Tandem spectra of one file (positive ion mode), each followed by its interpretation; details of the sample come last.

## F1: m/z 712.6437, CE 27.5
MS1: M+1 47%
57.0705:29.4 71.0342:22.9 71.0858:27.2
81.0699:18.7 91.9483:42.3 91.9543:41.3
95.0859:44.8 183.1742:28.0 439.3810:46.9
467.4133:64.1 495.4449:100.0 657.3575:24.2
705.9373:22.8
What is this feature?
[M+NH4]+ of TG 40:0, C43H82O6 (rule-based lipid annotation). Sum composition; the individual chains are not resolved. Elutes at 19.3 min.
Peaks: m/z 57.0705 C4H9+; m/z 71.0858 C5H11+; m/z 81.0699 C6H9+; m/z 95.0859 C7H11+; m/z 183.1742 C12H23O+; m/z 439.3810 C27H51O4+; m/z 467.4133 C29H55O4+; m/z 495.4449 C31H59O4+

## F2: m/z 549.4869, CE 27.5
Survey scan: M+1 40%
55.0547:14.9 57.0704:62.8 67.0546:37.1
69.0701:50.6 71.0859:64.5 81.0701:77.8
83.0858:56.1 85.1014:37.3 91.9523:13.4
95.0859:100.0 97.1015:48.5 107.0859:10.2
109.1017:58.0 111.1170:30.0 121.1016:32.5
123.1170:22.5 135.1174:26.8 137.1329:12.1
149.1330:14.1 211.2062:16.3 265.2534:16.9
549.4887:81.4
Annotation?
Ion C35H65O4+, likely [M+H-H2O]+ of C35H66O5; structure open. Class: Glycerolipids. (p = 0.96). Elutes at 19.6 min.
Peaks: m/z 55.0547 C4H7+; m/z 57.0704 C4H9+; m/z 67.0546 C5H7+; m/z 69.0701 C5H9+; m/z 71.0859 C5H11+; m/z 81.0701 C6H9+; m/z 83.0858 C6H11+; m/z 85.1014 C6H13+; m/z 95.0859 C7H11+; m/z 97.1015 C7H13+; m/z 107.0859 C8H11+; m/z 109.1017 C8H13+; m/z 111.1170 C8H15+; m/z 121.1016 C9H13+; m/z 123.1170 C9H15+; m/z 135.1174 C10H15+; m/z 137.1329 C10H17+; m/z 149.1330 C11H17+; m/z 211.2062 C14H27O+; m/z 265.2534 C18H33O+; m/z 549.4887 C35H65O4+ (precursor)

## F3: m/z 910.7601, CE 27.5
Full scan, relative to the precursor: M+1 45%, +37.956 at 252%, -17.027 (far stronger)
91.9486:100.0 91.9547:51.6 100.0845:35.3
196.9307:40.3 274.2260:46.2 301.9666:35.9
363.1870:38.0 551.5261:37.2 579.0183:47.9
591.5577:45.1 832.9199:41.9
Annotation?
Unassigned. Elutes at 19.3 min.

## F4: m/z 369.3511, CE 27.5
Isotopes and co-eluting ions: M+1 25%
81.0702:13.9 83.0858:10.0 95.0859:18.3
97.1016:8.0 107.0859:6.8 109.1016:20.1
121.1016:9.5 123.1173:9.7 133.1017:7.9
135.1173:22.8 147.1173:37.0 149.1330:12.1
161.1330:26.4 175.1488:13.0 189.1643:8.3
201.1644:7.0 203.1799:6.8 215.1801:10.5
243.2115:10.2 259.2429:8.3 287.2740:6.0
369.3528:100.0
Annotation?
The ion is C27H45+. Class: Steroids and steroid derivatives. (p = 1.00). Elutes at 20.8 min.
Peaks: m/z 81.0702 C6H9+; m/z 83.0858 C6H11+; m/z 95.0859 C7H11+; m/z 97.1016 C7H13+; m/z 107.0859 C8H11+; m/z 109.1016 C8H13+; m/z 121.1016 C9H13+; m/z 123.1173 C9H15+; m/z 133.1017 C10H13+; m/z 135.1173 C10H15+; m/z 147.1173 C11H15+; m/z 149.1330 C11H17+; m/z 161.1330 C12H17+; m/z 175.1488 C13H19+; m/z 189.1643 C14H21+; m/z 201.1644 C15H21+; m/z 203.1799 C15H23+; m/z 215.1801 C16H23+; m/z 243.2115 C18H27+; m/z 259.2429 C19H31+; m/z 287.2740 C21H35+ loss of C6H10; m/z 369.3528 C27H45+ (precursor)

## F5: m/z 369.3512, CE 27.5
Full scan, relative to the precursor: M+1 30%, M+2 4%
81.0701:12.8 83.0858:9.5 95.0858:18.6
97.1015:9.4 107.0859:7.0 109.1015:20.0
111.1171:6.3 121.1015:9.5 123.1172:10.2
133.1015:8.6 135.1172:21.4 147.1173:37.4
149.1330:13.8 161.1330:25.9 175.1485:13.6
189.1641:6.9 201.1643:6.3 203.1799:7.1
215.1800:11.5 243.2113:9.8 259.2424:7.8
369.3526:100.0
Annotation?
The ion is C27H45+. Class: Steroids and steroid derivatives. (p = 1.00). Elutes at 21.2 min.
Peaks: m/z 81.0701 C6H9+; m/z 83.0858 C6H11+; m/z 95.0858 C7H11+; m/z 97.1015 C7H13+; m/z 107.0859 C8H11+; m/z 109.1015 C8H13+; m/z 111.1171 C8H15+; m/z 121.1015 C9H13+; m/z 123.1172 C9H15+; m/z 133.1015 C10H13+; m/z 135.1172 C10H15+; m/z 147.1173 C11H15+; m/z 149.1330 C11H17+; m/z 161.1330 C12H17+; m/z 175.1485 C13H19+; m/z 189.1641 C14H21+; m/z 201.1643 C15H21+; m/z 203.1799 C15H23+; m/z 215.1800 C16H23+; m/z 243.2113 C18H27+; m/z 259.2424 C19H31+; m/z 369.3526 C27H45+ (precursor)

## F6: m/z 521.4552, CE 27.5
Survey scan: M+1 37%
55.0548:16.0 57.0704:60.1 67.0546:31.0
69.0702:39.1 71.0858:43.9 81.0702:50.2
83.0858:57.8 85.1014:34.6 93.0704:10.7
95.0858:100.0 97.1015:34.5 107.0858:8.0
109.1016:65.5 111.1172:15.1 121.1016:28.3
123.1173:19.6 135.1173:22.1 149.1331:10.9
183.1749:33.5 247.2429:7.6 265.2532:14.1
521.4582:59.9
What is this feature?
Ion C33H61O4+, likely [M+H-H2O]+ of C33H62O5; structure open. Class: Glycerolipids. (p = 0.97). Elutes at 19.5 min.
Peaks: m/z 55.0548 C4H7+; m/z 57.0704 C4H9+; m/z 67.0546 C5H7+; m/z 69.0702 C5H9+; m/z 71.0858 C5H11+; m/z 81.0702 C6H9+; m/z 83.0858 C6H11+; m/z 85.1014 C6H13+; m/z 93.0704 C7H9+; m/z 95.0858 C7H11+; m/z 97.1015 C7H13+; m/z 107.0858 C8H11+; m/z 109.1016 C8H13+; m/z 111.1172 C8H15+; m/z 121.1016 C9H13+; m/z 123.1173 C9H15+; m/z 135.1173 C10H15+; m/z 149.1331 C11H17+; m/z 183.1749 C12H23O+; m/z 247.2429 C18H31+; m/z 265.2532 C18H33O+; m/z 521.4582 C33H61O4+ (precursor)

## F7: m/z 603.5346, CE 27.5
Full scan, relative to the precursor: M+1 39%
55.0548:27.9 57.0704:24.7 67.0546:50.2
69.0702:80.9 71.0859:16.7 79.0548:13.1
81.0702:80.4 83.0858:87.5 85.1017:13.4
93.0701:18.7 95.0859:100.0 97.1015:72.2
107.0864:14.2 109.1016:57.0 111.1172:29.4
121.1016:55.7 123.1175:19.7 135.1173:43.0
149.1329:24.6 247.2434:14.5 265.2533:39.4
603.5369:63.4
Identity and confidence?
Ion C39H71O4+, likely [M+H-H2O]+ of C39H72O5; structure open. Class: Glycerolipids. (p = 0.95). Elutes at 20.7 min.
Peaks: m/z 55.0548 C4H7+; m/z 57.0704 C4H9+; m/z 67.0546 C5H7+; m/z 69.0702 C5H9+; m/z 71.0859 C5H11+; m/z 79.0548 C6H7+; m/z 81.0702 C6H9+; m/z 83.0858 C6H11+; m/z 85.1017 C6H13+; m/z 93.0701 C7H9+; m/z 95.0859 C7H11+; m/z 97.1015 C7H13+; m/z 107.0864 C8H11+; m/z 109.1016 C8H13+; m/z 111.1172 C8H15+; m/z 121.1016 C9H13+; m/z 123.1175 C9H15+; m/z 135.1173 C10H15+; m/z 149.1329 C11H17+; m/z 247.2434 C18H31+; m/z 265.2533 C18H33O+; m/z 603.5369 C39H71O4+ (precursor)

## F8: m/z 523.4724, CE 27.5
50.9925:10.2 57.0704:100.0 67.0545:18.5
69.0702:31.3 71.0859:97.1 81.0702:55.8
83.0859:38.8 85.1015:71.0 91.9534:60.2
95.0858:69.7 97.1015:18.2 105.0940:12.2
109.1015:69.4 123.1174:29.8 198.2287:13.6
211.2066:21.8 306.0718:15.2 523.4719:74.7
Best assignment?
Ion C33H63O4+, likely [M+H-H2O]+ of C33H64O5; structure open. Class: Glycerolipids. (p = 0.93). Elutes at 21.0 min.
Peaks: m/z 57.0704 C4H9+; m/z 67.0545 C5H7+; m/z 69.0702 C5H9+; m/z 71.0859 C5H11+; m/z 81.0702 C6H9+; m/z 83.0859 C6H11+; m/z 85.1015 C6H13+; m/z 95.0858 C7H11+; m/z 97.1015 C7H13+; m/z 109.1015 C8H13+; m/z 123.1174 C9H15+; m/z 211.2066 C14H27O+; m/z 523.4719 C33H63O4+ (precursor)

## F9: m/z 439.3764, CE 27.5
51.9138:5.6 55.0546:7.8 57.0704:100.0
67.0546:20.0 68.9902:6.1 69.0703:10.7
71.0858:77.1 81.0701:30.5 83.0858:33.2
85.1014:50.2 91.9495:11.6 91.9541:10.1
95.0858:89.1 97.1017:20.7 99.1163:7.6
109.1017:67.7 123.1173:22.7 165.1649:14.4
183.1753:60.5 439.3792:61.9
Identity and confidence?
Ion C27H51O4+, likely [M+H-H2O]+ of C27H52O5; structure open. Class: Glycerolipids. (p = 0.93). Elutes at 19.5 min.
Peaks: m/z 55.0546 C4H7+; m/z 57.0704 C4H9+; m/z 67.0546 C5H7+; m/z 69.0703 C5H9+; m/z 71.0858 C5H11+; m/z 81.0701 C6H9+; m/z 83.0858 C6H11+; m/z 85.1014 C6H13+; m/z 95.0858 C7H11+; m/z 97.1017 C7H13+; m/z 99.1163 C7H15+; m/z 109.1017 C8H13+; m/z 123.1173 C9H15+; m/z 165.1649 C12H21+; m/z 183.1753 C12H23O+; m/z 439.3792 C27H51O4+ (precursor)

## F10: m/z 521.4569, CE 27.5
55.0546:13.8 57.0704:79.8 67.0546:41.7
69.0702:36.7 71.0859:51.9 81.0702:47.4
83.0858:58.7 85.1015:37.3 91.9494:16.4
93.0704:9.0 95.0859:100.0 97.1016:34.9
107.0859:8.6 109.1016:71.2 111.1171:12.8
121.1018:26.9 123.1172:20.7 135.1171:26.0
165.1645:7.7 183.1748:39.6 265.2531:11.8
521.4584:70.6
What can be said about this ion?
Ion C33H61O4+, likely [M+H-H2O]+ of C33H62O5; structure open. Class: Glycerolipids. (p = 0.97). Elutes at 20.7 min.
Peaks: m/z 55.0546 C4H7+; m/z 57.0704 C4H9+; m/z 67.0546 C5H7+; m/z 69.0702 C5H9+; m/z 71.0859 C5H11+; m/z 81.0702 C6H9+; m/z 83.0858 C6H11+; m/z 85.1015 C6H13+; m/z 93.0704 C7H9+; m/z 95.0859 C7H11+; m/z 97.1016 C7H13+; m/z 107.0859 C8H11+; m/z 109.1016 C8H13+; m/z 111.1171 C8H15+; m/z 121.1018 C9H13+; m/z 123.1172 C9H15+; m/z 135.1171 C10H15+; m/z 165.1645 C12H21+; m/z 183.1748 C12H23O+; m/z 265.2531 C18H33O+; m/z 521.4584 C33H61O4+ (precursor)

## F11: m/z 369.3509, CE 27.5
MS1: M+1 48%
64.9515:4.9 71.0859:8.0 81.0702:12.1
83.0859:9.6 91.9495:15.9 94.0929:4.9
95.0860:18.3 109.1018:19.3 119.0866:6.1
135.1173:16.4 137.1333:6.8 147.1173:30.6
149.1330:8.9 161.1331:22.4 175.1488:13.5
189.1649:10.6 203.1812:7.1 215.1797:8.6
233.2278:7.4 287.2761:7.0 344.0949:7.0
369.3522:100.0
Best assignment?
The ion is C27H45+. Class: Steroids and steroid derivatives. (p = 1.00). Elutes at 19.3 min.
Peaks: m/z 71.0859 C5H11+; m/z 81.0702 C6H9+; m/z 83.0859 C6H11+; m/z 95.0860 C7H11+; m/z 109.1018 C8H13+; m/z 119.0866 C9H11+; m/z 135.1173 C10H15+; m/z 137.1333 C10H17+; m/z 147.1173 C11H15+; m/z 149.1330 C11H17+; m/z 161.1331 C12H17+; m/z 175.1488 C13H19+; m/z 189.1649 C14H21+; m/z 203.1812 C15H23+; m/z 215.1797 C16H23+; m/z 233.2278 C17H29+; m/z 287.2761 C21H35+ loss of C6H10; m/z 369.3522 C27H45+ (precursor)

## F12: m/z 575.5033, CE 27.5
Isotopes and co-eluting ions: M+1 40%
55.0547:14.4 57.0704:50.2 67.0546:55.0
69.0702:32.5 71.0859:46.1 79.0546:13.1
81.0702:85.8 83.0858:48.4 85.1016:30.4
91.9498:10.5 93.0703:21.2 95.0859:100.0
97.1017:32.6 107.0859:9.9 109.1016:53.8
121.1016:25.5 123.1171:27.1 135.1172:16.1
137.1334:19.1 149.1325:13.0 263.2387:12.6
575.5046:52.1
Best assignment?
The ion is C37H67O4+. Class: Glycerolipids. (p = 1.00). Elutes at 20.7 min.
Peaks: m/z 55.0547 C4H7+; m/z 57.0704 C4H9+; m/z 67.0546 C5H7+; m/z 69.0702 C5H9+; m/z 71.0859 C5H11+; m/z 79.0546 C6H7+; m/z 81.0702 C6H9+; m/z 83.0858 C6H11+; m/z 85.1016 C6H13+; m/z 93.0703 C7H9+; m/z 95.0859 C7H11+; m/z 97.1017 C7H13+; m/z 107.0859 C8H11+; m/z 109.1016 C8H13+; m/z 121.1016 C9H13+; m/z 123.1171 C9H15+; m/z 135.1172 C10H15+; m/z 137.1334 C10H17+; m/z 149.1325 C11H17+; m/z 263.2387 C18H31O+; m/z 575.5046 C37H67O4+ (precursor)

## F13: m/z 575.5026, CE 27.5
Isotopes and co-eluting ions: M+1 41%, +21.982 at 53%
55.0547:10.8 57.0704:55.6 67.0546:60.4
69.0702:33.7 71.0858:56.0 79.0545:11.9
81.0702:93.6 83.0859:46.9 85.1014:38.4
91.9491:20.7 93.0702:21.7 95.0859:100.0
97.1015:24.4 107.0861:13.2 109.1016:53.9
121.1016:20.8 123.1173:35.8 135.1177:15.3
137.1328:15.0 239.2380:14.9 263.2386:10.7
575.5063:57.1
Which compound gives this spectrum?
The ion is C37H67O4+. Class: Glycerolipids. (p = 1.00). Elutes at 20.0 min.
Peaks: m/z 55.0547 C4H7+; m/z 57.0704 C4H9+; m/z 67.0546 C5H7+; m/z 69.0702 C5H9+; m/z 71.0858 C5H11+; m/z 79.0545 C6H7+; m/z 81.0702 C6H9+; m/z 83.0859 C6H11+; m/z 85.1014 C6H13+; m/z 93.0702 C7H9+; m/z 95.0859 C7H11+; m/z 97.1015 C7H13+; m/z 107.0861 C8H11+; m/z 109.1016 C8H13+; m/z 121.1016 C9H13+; m/z 123.1173 C9H15+; m/z 135.1177 C10H15+; m/z 137.1328 C10H17+; m/z 239.2380 C16H31O+; m/z 263.2386 C18H31O+; m/z 575.5063 C37H67O4+ (precursor)

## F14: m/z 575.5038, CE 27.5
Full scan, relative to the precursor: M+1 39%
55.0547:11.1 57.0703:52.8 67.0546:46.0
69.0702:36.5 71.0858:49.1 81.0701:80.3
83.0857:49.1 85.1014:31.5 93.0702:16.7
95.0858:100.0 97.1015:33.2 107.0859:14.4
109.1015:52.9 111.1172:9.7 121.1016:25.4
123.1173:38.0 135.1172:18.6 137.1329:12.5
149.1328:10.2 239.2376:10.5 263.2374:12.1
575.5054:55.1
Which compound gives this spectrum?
The ion is C37H67O4+. Class: Glycerolipids. (p = 1.00). Elutes at 21.1 min.
Peaks: m/z 55.0547 C4H7+; m/z 57.0703 C4H9+; m/z 67.0546 C5H7+; m/z 69.0702 C5H9+; m/z 71.0858 C5H11+; m/z 81.0701 C6H9+; m/z 83.0857 C6H11+; m/z 85.1014 C6H13+; m/z 93.0702 C7H9+; m/z 95.0858 C7H11+; m/z 97.1015 C7H13+; m/z 107.0859 C8H11+; m/z 109.1015 C8H13+; m/z 111.1172 C8H15+; m/z 121.1016 C9H13+; m/z 123.1173 C9H15+; m/z 135.1172 C10H15+; m/z 137.1329 C10H17+; m/z 149.1328 C11H17+; m/z 239.2376 C16H31O+; m/z 263.2374 C18H31O+; m/z 575.5054 C37H67O4+ (precursor)

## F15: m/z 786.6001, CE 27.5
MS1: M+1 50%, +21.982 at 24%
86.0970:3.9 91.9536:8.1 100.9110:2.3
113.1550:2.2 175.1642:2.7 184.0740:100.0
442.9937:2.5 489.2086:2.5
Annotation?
PC 36:2, C44H84NO8P, [M+H]+; phosphatidylcholine by its class-specific fragments. Elutes at 19.1 min.
Peaks: m/z 184.0740 C5H15NO4P+

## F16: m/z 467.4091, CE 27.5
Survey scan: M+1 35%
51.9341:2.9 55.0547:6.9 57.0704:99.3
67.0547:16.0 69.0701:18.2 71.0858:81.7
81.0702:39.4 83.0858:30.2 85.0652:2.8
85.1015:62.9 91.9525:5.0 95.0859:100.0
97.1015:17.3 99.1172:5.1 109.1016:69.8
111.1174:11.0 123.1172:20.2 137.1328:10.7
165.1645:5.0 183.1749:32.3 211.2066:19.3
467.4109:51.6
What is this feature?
Ion formula probably C29H55O4+. Elutes at 20.2 min.
Peaks: m/z 55.0547 C4H7+; m/z 57.0704 C4H9+; m/z 67.0547 C5H7+; m/z 69.0701 C5H9+; m/z 71.0858 C5H11+; m/z 81.0702 C6H9+; m/z 83.0858 C6H11+; m/z 85.1015 C6H13+; m/z 95.0859 C7H11+; m/z 97.1015 C7H13+; m/z 99.1172 C7H15+; m/z 109.1016 C8H13+; m/z 111.1174 C8H15+; m/z 123.1172 C9H15+; m/z 137.1328 C10H17+; m/z 165.1645 C12H21+; m/z 183.1749 C12H23O+; m/z 211.2066 C14H27O+; m/z 467.4109 C29H55O4+ (precursor)

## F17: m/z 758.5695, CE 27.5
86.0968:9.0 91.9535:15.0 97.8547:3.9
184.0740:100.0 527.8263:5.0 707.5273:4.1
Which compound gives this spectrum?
phosphatidylcholine; PC 34:2; C42H80NO8P; [M+H]+. Elutes at 19.6 min.
Peaks: m/z 86.0968 C5H12N+; m/z 184.0740 C5H15NO4P+

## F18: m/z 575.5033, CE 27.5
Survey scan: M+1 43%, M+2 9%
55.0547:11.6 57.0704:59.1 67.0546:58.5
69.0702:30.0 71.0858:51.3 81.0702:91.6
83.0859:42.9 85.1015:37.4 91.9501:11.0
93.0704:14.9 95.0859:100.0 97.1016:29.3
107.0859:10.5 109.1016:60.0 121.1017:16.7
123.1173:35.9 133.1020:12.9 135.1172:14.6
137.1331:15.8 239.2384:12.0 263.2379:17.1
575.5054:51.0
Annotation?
The ion is C37H67O4+. Class: Glycerolipids. (p = 1.00). Elutes at 20.4 min.
Peaks: m/z 55.0547 C4H7+; m/z 57.0704 C4H9+; m/z 67.0546 C5H7+; m/z 69.0702 C5H9+; m/z 71.0858 C5H11+; m/z 81.0702 C6H9+; m/z 83.0859 C6H11+; m/z 85.1015 C6H13+; m/z 93.0704 C7H9+; m/z 95.0859 C7H11+; m/z 97.1016 C7H13+; m/z 107.0859 C8H11+; m/z 109.1016 C8H13+; m/z 121.1017 C9H13+; m/z 123.1173 C9H15+; m/z 133.1020 C10H13+; m/z 135.1172 C10H15+; m/z 137.1331 C10H17+; m/z 239.2384 C16H31O+; m/z 263.2379 C18H31O+; m/z 575.5054 C37H67O4+ (precursor)

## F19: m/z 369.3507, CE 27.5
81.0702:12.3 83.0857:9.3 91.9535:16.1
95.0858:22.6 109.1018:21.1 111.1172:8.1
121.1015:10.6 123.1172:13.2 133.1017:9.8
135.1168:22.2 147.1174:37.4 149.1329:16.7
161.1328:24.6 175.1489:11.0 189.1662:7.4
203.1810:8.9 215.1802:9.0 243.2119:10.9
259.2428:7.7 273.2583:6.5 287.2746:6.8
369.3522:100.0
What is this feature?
The ion is C27H45+. Class: Steroids and steroid derivatives. (p = 1.00). Elutes at 20.0 min.
Peaks: m/z 81.0702 C6H9+; m/z 83.0857 C6H11+; m/z 95.0858 C7H11+; m/z 109.1018 C8H13+; m/z 111.1172 C8H15+; m/z 121.1015 C9H13+; m/z 123.1172 C9H15+; m/z 133.1017 C10H13+; m/z 135.1168 C10H15+; m/z 147.1174 C11H15+; m/z 149.1329 C11H17+; m/z 161.1328 C12H17+; m/z 175.1489 C13H19+; m/z 203.1810 C15H23+; m/z 215.1802 C16H23+; m/z 243.2119 C18H27+; m/z 259.2428 C19H31+; m/z 273.2583 C20H33+ loss of C7H12; m/z 287.2746 C21H35+ loss of C6H10; m/z 369.3522 C27H45+ (precursor)

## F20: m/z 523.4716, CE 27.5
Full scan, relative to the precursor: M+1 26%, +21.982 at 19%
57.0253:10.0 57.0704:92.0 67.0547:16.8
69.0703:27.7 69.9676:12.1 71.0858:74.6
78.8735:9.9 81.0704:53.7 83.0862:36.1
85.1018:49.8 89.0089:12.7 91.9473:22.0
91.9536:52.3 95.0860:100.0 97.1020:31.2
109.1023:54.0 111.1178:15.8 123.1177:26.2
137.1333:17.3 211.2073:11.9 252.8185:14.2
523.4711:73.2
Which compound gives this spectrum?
Ion C33H63O4+, likely [M+H-H2O]+ of C33H64O5; structure open. Class: Glycerolipids. (p = 0.93). Elutes at 20.1 min.
Peaks: m/z 57.0704 C4H9+; m/z 67.0547 C5H7+; m/z 69.0703 C5H9+; m/z 71.0858 C5H11+; m/z 81.0704 C6H9+; m/z 83.0862 C6H11+; m/z 85.1018 C6H13+; m/z 95.0860 C7H11+; m/z 97.1020 C7H13+; m/z 109.1023 C8H13+; m/z 111.1178 C8H15+; m/z 123.1177 C9H15+; m/z 137.1333 C10H17+; m/z 211.2073 C14H27O+; m/z 523.4711 C33H63O4+ (precursor)

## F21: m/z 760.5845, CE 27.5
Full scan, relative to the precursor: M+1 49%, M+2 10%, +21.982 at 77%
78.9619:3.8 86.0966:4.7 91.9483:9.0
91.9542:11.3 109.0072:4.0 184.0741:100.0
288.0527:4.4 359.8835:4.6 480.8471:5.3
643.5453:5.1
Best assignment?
Lipid: PC 34:1 (C42H82NO8P, [M+H]+). Only the total of carbons and double bonds is known. Elutes at 19.1 min.
Peaks: m/z 86.0966 C5H12N+; m/z 184.0741 C5H15NO4P+; m/z 643.5453 C38H76O5P+

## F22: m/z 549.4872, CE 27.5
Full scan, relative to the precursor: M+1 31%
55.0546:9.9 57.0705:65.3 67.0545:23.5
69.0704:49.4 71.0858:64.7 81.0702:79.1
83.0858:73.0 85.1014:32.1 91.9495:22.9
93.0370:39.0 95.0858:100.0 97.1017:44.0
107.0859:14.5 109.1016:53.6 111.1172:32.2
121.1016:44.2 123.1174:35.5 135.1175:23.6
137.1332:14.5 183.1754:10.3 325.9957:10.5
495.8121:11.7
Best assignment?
Ion C35H65O4+, likely [M+H-H2O]+ of C35H66O5; structure open. Class: Glycerolipids. (p = 0.95). Elutes at 21.2 min.
Peaks: m/z 55.0546 C4H7+; m/z 57.0705 C4H9+; m/z 67.0545 C5H7+; m/z 69.0704 C5H9+; m/z 71.0858 C5H11+; m/z 81.0702 C6H9+; m/z 83.0858 C6H11+; m/z 85.1014 C6H13+; m/z 95.0858 C7H11+; m/z 97.1017 C7H13+; m/z 107.0859 C8H11+; m/z 109.1016 C8H13+; m/z 111.1172 C8H15+; m/z 121.1016 C9H13+; m/z 123.1174 C9H15+; m/z 135.1175 C10H15+; m/z 137.1332 C10H17+; m/z 183.1754 C12H23O+

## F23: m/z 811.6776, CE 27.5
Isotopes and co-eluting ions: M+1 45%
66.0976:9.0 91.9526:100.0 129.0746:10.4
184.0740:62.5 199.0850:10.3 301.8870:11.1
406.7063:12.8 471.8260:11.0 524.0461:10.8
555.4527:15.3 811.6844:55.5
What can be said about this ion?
No confident match or formula. Elutes at 20.1 min.

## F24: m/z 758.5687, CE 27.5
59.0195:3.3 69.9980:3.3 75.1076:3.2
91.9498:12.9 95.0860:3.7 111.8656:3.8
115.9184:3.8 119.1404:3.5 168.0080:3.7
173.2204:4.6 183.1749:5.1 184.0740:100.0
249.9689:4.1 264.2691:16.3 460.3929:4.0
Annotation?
Lipid PC 34:2 (C42H80NO8P, [M+H]+); chains and positions are not fixed. (p = 1.00). Elutes at 19.1 min.
Peaks: m/z 183.1749 C12H23O+; m/z 184.0740 C5H15NO4P+; m/z 264.2691 C18H34N+

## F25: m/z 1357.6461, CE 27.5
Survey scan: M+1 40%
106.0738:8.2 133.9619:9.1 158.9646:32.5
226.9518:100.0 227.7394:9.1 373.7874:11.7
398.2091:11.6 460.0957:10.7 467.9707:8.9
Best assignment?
No annotation. Elutes at 19.4 min.

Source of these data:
Instrument: Thermo Q Exactive Orbitrap
Run type: pooled QC
Sample: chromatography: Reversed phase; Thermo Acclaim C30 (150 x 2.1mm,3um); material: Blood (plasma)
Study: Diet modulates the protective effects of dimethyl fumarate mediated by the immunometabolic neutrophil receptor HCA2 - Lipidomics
